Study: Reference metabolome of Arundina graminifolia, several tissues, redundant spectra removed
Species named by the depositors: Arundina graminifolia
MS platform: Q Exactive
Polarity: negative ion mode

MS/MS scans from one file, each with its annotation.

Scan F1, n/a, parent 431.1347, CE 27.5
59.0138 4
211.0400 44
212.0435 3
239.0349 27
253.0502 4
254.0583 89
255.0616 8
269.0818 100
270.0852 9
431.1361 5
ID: Likely formula C22H24O9 ([M-H]-, ion C22H23O9-). Likely class: Organooxygen compounds.
Structure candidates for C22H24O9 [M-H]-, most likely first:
  10% Medicocarpin, COc1ccc2c(c1)OC1c3ccc(OC4OC(CO)C(O)C(O)C4O)cc3OCC21
  90% not listed
Assigned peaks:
  59.0138: C2H3O2-
  211.0400: C13H7O3-
  254.0583: C15H10O4-•
  269.0818: C16H13O4- (loss of C6H10O5)
  431.1361: C22H23O9- (precursor)

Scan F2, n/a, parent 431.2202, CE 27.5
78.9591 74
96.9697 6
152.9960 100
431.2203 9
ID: Lipid LPA 18:3 (C21H37O7P, [M-H]-); chains and positions are not fixed.
Assigned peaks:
  78.9591: O3P-
  96.9697: H2O4P-
  152.9960: C3H6O5P-
  431.2203: C21H36O7P- (precursor)

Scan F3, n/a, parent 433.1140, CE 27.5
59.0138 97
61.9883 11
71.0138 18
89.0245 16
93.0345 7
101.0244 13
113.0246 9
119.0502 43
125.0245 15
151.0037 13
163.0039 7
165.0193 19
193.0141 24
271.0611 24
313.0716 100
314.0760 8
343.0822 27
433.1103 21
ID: Ion formula C21H21O10-; adduct and structure open.
Assigned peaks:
  59.0138: C2H3O2-
  71.0138: C3H3O2-
  89.0245: C3H5O3-
  93.0345: C6H5O-
  101.0244: C4H5O3-
  113.0246: C5H5O3-
  119.0502: C8H7O-
  125.0245: C6H5O3-
  165.0193: C8H5O4-
  193.0141: C9H5O5-
  271.0611: C15H11O5- (loss of C6H10O5)
  313.0716: C17H13O6- (loss of C4H8O4)
  343.0822: C18H15O7- (loss of C3H6O3)
  433.1103: C21H21O10- (precursor)

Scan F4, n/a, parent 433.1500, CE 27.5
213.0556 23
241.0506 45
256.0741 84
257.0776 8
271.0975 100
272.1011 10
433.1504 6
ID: Likely formula C22H26O9 ([M-H]-, ion C22H25O9-).
Assigned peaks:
  213.0556: C13H9O3-
  241.0506: C14H9O4- (loss of C8H16O5)
  256.0741: C15H12O4-•
  271.0975: C16H15O4- (loss of C6H10O5)
  433.1504: C22H25O9- (precursor)

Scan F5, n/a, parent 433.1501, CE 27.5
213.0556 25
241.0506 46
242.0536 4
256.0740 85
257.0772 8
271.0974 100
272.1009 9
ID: Likely formula C22H26O9 ([M-H]-, ion C22H25O9-).
Assigned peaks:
  213.0556: C13H9O3-
  241.0506: C14H9O4- (loss of C8H16O5)
  256.0740: C15H12O4-•
  271.0974: C16H15O4- (loss of C6H10O5)

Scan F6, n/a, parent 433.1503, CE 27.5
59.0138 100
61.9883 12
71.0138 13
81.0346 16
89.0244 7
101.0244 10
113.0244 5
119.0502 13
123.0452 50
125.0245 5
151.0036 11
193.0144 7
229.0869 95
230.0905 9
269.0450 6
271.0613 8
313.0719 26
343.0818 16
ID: Ion formula C22H25O9-; adduct and structure open.
Assigned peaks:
  59.0138: C2H3O2-
  71.0138: C3H3O2-
  81.0346: C5H5O-
  89.0244: C3H5O3-
  101.0244: C4H5O3-
  113.0244: C5H5O3-
  119.0502: C8H7O-
  123.0452: C7H7O2-
  125.0245: C6H5O3-
  193.0144: C9H5O5-
  229.0869: C14H13O3-
  271.0613: C15H11O5- (loss of C7H14O4)
  313.0719: C17H13O6- (loss of C5H12O3)

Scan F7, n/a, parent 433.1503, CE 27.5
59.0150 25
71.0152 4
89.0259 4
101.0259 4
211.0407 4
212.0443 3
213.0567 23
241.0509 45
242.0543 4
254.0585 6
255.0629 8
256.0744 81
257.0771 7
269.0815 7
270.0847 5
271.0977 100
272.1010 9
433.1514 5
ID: Likely formula C22H26O9 ([M-H]-, ion C22H25O9-).
Assigned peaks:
  59.0150: C2H3O2-
  211.0407: C13H7O3-
  213.0567: C13H9O3-
  241.0509: C14H9O4- (loss of C8H16O5)
  256.0744: C15H12O4-•
  271.0977: C16H15O4- (loss of C6H10O5)
  433.1514: C22H25O9- (precursor)

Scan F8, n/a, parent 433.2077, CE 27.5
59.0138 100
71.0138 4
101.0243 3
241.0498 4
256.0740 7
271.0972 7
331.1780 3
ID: Ion formula C20H33O10-; adduct and structure open.
Assigned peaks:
  59.0138: C2H3O2-
  71.0138: C3H3O2-

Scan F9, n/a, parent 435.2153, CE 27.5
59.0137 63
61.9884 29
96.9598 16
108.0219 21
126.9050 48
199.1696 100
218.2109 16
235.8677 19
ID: Unassigned.

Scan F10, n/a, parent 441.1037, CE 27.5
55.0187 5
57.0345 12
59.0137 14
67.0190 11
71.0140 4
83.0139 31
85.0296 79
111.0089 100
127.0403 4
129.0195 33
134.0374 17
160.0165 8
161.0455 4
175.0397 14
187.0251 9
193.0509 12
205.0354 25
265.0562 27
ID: Likely formula C19H22O12 ([M-H]-, ion C19H21O12-).
Assigned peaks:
  55.0187: C3H3O-
  57.0345: C3H5O-
  59.0137: C2H3O2-
  67.0190: C4H3O-
  71.0140: C3H3O2-
  83.0139: C4H3O2-
  85.0296: C4H5O2-
  111.0089: C5H3O3-
  127.0403: C6H7O3-
  129.0195: C5H5O4-
  134.0374: C8H6O2-•
  175.0397: C10H7O3-
  187.0251: C7H7O6-
  193.0509: C10H9O4-
  205.0354: C7H9O7-
  265.0562: C9H13O9- (loss of C10H8O3)

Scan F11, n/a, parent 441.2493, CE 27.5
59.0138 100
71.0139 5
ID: Ion formula C23H37O8-; adduct and structure open.
Assigned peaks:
  59.0138: C2H3O2-
  71.0139: C3H3O2-

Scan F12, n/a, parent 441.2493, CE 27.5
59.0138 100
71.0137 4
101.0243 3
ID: Likely formula C23H38O8 ([M-H]-, ion C23H37O8-).
Assigned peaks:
  59.0138: C2H3O2-
  71.0137: C3H3O2-

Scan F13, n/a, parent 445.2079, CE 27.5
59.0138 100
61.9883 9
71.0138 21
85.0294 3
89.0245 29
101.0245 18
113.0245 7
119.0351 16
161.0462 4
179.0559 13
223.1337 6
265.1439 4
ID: Likely formula C21H34O10 ([M-H]-, ion C21H33O10-).
Structure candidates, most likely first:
  5% CC(C=CC1(O)C(C)(C)CC(OC2OC(CO)C(O)C(O)C2O)CC1(C)O)=CC(=O)O as [M-H]-
  4% CC(=O)C=CC=C1C(C)(C)CC(OC2OC(CO)C(O)C(O)C2O)CC1(C)O as [M+HCOO]-
  3% CC(=CCC(COC1OC(CO)C(O)C(O)C1O)C(C)C(=O)O)CC1CC(C)C(=O)O1 as [M-H]-
  88% not listed
Assigned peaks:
  59.0138: C2H3O2-
  71.0138: C3H3O2-
  89.0245: C3H5O3-
  101.0245: C4H5O3-
  113.0245: C5H5O3-
  119.0351: C4H7O4-
  161.0462: C6H9O5-
  179.0559: C6H11O6-
  223.1337: C13H19O3-

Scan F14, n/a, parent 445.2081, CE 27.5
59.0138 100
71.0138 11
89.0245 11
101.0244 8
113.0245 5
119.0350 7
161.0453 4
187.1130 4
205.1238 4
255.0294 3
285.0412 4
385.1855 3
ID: Likely formula C21H34O10 ([M-H]-, ion C21H33O10-).
Structure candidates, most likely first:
  5% CC(C=CC1(O)C(C)(C)CC(OC2OC(CO)C(O)C(O)C2O)CC1(C)O)=CC(=O)O as [M-H]-
  4% CC(=O)C=CC=C1C(C)(C)CC(OC2OC(CO)C(O)C(O)C2O)CC1(C)O as [M+HCOO]-
  3% CC(=CCC(COC1OC(CO)C(O)C(O)C1O)C(C)C(=O)O)CC1CC(C)C(=O)O1 as [M-H]-
  88% not listed
Assigned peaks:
  59.0138: C2H3O2-
  71.0138: C3H3O2-
  89.0245: C3H5O3-
  101.0244: C4H5O3-
  113.0245: C5H5O3-
  119.0350: C4H7O4-
  205.1238: C13H17O2-

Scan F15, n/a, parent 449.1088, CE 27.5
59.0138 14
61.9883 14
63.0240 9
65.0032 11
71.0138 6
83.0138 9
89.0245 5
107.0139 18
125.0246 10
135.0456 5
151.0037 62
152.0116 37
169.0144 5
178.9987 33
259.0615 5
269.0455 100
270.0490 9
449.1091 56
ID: Ion formula C21H21O11-; adduct and structure open. Likely class: Flavonoids.
Assigned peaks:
  59.0138: C2H3O2-
  63.0240: C5H3-
  65.0032: C4HO-
  71.0138: C3H3O2-
  83.0138: C4H3O2-
  89.0245: C3H5O3-
  125.0246: C6H5O3-
  135.0456: C8H7O2-
  152.0116: C7H4O4-•
  169.0144: C7H5O5-
  259.0615: C14H11O5- (loss of C7H10O6)
  269.0455: C15H9O5- (loss of C6H12O6)
  449.1091: C21H21O11- (precursor)

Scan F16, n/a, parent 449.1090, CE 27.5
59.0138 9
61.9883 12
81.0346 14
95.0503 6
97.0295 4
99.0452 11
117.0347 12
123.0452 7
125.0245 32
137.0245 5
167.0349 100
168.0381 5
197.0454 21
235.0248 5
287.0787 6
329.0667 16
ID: Ion formula C21H21O11-; adduct and structure open.
Assigned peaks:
  59.0138: C2H3O2-
  81.0346: C5H5O-
  95.0503: C6H7O-
  97.0295: C5H5O2-
  99.0452: C5H7O2-
  117.0347: C8H5O-
  123.0452: C7H7O2-
  125.0245: C6H5O3-
  137.0245: C7H5O3-
  167.0349: C8H7O4-
  197.0454: C9H9O5-
  235.0248: C11H7O6-
  287.0787: C12H15O8- (loss of C9H6O3)
  329.0667: C17H13O7- (loss of C4H8O4)

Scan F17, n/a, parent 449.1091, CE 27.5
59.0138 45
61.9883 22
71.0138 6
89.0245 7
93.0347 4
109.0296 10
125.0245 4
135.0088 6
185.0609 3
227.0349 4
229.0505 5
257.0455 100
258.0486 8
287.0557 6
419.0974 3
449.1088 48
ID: Ion formula C21H21O11-; adduct and structure open.
Assigned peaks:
  59.0138: C2H3O2-
  71.0138: C3H3O2-
  89.0245: C3H5O3-
  93.0347: C6H5O-
  109.0296: C6H5O2-
  229.0505: C13H9O4-
  257.0455: C14H9O5- (loss of C7H12O6)
  449.1088: C21H21O11- (precursor)

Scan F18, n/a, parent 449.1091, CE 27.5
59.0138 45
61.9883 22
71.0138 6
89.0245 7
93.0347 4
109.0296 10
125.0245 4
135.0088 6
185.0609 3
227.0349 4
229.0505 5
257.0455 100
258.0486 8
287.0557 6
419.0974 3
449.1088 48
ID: Ion formula C21H21O11-; adduct and structure open.
Assigned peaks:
  59.0138: C2H3O2-
  71.0138: C3H3O2-
  89.0245: C3H5O3-
  93.0347: C6H5O-
  109.0296: C6H5O2-
  229.0505: C13H9O4-
  257.0455: C14H9O5- (loss of C7H12O6)
  449.1088: C21H21O11- (precursor)

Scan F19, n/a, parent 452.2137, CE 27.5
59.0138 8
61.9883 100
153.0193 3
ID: The ion is best explained as C19H34NO11-.
Assigned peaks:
  59.0138: C2H3O2-

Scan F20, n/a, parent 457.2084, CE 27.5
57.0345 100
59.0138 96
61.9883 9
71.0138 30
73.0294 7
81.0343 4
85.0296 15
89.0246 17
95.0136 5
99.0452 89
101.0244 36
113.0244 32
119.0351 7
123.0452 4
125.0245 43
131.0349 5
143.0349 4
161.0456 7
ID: Likely formula C22H34O10 ([M-H]-, ion C22H33O10-).
Assigned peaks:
  57.0345: C3H5O-
  59.0138: C2H3O2-
  71.0138: C3H3O2-
  73.0294: C3H5O2-
  81.0343: C5H5O-
  85.0296: C4H5O2-
  89.0246: C3H5O3-
  95.0136: C5H3O2-
  99.0452: C5H7O2-
  101.0244: C4H5O3-
  113.0244: C5H5O3-
  119.0351: C4H7O4-
  123.0452: C7H7O2-
  125.0245: C6H5O3-
  131.0349: C5H7O4-
  161.0456: C6H9O5-

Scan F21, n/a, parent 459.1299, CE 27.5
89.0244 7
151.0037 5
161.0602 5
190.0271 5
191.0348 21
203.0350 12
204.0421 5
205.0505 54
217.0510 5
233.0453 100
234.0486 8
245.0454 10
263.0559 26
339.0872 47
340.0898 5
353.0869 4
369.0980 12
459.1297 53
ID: Likely formula C23H24O10 ([M-H]-, ion C23H23O10-).
Assigned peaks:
  89.0244: C3H5O3-
  191.0348: C10H7O4-
  203.0350: C11H7O4-
  205.0505: C11H9O4-
  217.0510: C12H9O4-
  233.0453: C12H9O5-
  245.0454: C13H9O5-
  263.0559: C13H11O6- (loss of C10H12O4)
  369.0980: C20H17O7- (loss of C3H6O3)
  459.1297: C23H23O10- (precursor)

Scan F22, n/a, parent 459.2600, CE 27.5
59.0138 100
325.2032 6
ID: Precursor ion composition C23H39O9-; no structure assigned.
Assigned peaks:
  59.0138: C2H3O2-
  325.2032: C18H29O5- (loss of C5H10O4)

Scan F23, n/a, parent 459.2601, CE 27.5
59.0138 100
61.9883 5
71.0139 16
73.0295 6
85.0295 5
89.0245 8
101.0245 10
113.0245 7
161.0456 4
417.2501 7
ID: Ion formula C23H39O9-; adduct and structure open.
Assigned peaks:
  59.0138: C2H3O2-
  71.0139: C3H3O2-
  73.0295: C3H5O2-
  85.0295: C4H5O2-
  89.0245: C3H5O3-
  101.0245: C4H5O3-
  113.0245: C5H5O3-
  161.0456: C6H9O5-
  417.2501: C21H37O8- (loss of C2H2O)

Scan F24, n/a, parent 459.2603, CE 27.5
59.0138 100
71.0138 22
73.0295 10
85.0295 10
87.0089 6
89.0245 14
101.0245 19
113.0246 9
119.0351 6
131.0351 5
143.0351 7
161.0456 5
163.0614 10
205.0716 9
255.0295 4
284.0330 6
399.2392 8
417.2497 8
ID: Ion formula C23H39O9-; adduct and structure open.
Assigned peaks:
  59.0138: C2H3O2-
  71.0138: C3H3O2-
  73.0295: C3H5O2-
  85.0295: C4H5O2-
  87.0089: C3H3O3-
  89.0245: C3H5O3-
  101.0245: C4H5O3-
  113.0246: C5H5O3-
  119.0351: C4H7O4-
  131.0351: C5H7O4-
  143.0351: C6H7O4-
  161.0456: C6H9O5-
  163.0614: C6H11O5-
  205.0716: C8H13O6-
  399.2392: C21H35O7- (loss of C2H4O2)
  417.2497: C21H37O8- (loss of C2H2O)

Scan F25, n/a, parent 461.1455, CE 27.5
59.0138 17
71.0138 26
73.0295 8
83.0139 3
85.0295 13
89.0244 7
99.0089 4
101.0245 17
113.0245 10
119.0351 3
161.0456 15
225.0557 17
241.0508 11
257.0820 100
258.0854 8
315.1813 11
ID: Likely formula C23H26O10 ([M-H]-, ion C23H25O10-).
Assigned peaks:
  59.0138: C2H3O2-
  71.0138: C3H3O2-
  73.0295: C3H5O2-
  85.0295: C4H5O2-
  89.0244: C3H5O3-
  99.0089: C4H3O3-
  101.0245: C4H5O3-
  113.0245: C5H5O3-
  161.0456: C6H9O5-
  225.0557: C14H9O3-
  241.0508: C14H9O4-
  257.0820: C15H13O4-

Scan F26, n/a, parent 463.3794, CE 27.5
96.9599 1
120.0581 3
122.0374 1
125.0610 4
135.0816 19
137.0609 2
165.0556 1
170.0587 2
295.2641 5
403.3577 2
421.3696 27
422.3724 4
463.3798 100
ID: Ion formula C29H51O4-; adduct and structure open.
Assigned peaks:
  120.0581: C8H8O-•
  125.0610: C7H9O2-
  135.0816: C9H11O-
  137.0609: C8H9O2-
  165.0556: C9H9O3-
  295.2641: C19H35O2- (loss of C10H16O2)
  421.3696: C27H49O3- (loss of C2H2O)
  463.3798: C29H51O4- (precursor)

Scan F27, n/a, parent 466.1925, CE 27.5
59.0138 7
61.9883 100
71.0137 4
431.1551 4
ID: No annotation.

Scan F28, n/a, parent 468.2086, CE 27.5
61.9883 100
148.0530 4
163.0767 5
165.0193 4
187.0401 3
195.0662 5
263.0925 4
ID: Unassigned.

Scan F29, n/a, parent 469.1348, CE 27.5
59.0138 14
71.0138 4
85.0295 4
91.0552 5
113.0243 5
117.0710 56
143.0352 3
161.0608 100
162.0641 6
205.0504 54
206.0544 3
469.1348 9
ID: Likely formula C21H26O12 ([M-H]-, ion C21H25O12-).
Assigned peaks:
  59.0138: C2H3O2-
  71.0138: C3H3O2-
  85.0295: C4H5O2-
  91.0552: C7H7-
  113.0243: C5H5O3-
  117.0710: C9H9-
  161.0608: C10H9O2-
  205.0504: C11H9O4-
  469.1348: C21H25O12- (precursor)
